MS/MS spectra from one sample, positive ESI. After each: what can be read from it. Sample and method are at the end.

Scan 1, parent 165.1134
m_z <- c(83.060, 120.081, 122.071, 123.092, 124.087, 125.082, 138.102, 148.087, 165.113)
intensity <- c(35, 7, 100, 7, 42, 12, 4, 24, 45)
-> The ion is C8H13N4+. Estimated probability 1.00. Elutes at 690 s.
Peak formulas, by exact mass: 165.113 C8H13N4+ precursor | 148.087 C8H10N3+ (loss of NH3) | 138.102 C7H12N3+ (loss of HCN) | 125.082 C5H9N4+ (loss of C3H4) | 124.087 C6H10N3+ (loss of C2H3N) | 123.092 C7H11N2+ (loss of CH2N2) | 122.071 C6H8N3+ (loss of C2H5N) | 83.060 C4H7N2+ (loss of C4H6N2)

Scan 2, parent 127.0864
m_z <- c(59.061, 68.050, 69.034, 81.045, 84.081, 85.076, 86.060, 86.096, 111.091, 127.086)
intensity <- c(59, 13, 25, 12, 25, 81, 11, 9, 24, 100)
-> The ion is C6H11N2O+. Estimated probability 1.00. Elutes at 690 s.
Peak formulas, by exact mass: 127.086 C6H11N2O+ precursor | 86.060 C4H8NO+ (loss of C2H3N) | 85.076 C4H9N2+ (loss of C2H2O) | 84.081 C5H10N+ (loss of HNCO) | 81.045 C4H5N2+ (loss of C2H6O) | 69.034 C4H5O+ (loss of C2H6N2) | 68.050 C4H6N+ (loss of C2H5NO) | 59.061 C2H7N2+ (loss of C4H4O)

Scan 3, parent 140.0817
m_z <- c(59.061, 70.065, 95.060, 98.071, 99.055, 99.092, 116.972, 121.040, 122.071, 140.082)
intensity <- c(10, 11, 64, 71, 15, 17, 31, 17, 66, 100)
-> C6H10N3O+; most likely C6H9N3O as [M+H]+. No structure assigned. Estimated probability 0.95. Elutes at 697 s.
Peak formulas, by exact mass: 140.082 C6H10N3O+ precursor | 122.071 C6H8N3+ (loss of H2O) | 99.055 C4H7N2O+ (loss of C2H3N) | 98.071 C4H8N3+ (loss of C2H2O) | 95.060 C5H7N2+ (loss of CH3NO) | 70.065 C4H8N+ (loss of C2H2N2O) | 59.061 C2H7N2+ (loss of C4H3NO)

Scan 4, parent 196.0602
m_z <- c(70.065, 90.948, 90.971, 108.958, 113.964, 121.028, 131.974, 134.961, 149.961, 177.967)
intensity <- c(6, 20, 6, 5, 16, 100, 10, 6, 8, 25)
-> The ion is C9H10NO4+. Estimated probability 1.00. Elutes at 744 s.
Peak formulas, by exact mass: 121.028 C7H5O2+ (loss of C2H5NO2)

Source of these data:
Sample origin: Homo sapiens
Acquired on: Q Exactive
Preparation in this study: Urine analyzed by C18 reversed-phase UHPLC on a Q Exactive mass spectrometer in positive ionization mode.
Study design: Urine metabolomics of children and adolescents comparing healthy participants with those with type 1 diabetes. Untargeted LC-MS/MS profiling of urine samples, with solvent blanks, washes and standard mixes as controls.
Clinical group: type 1 diabetes
Material: urine
Method: C18 RP-UHPLC positive mode, Q Exactive
Data set: SEED Grants - - Urine
MassIVE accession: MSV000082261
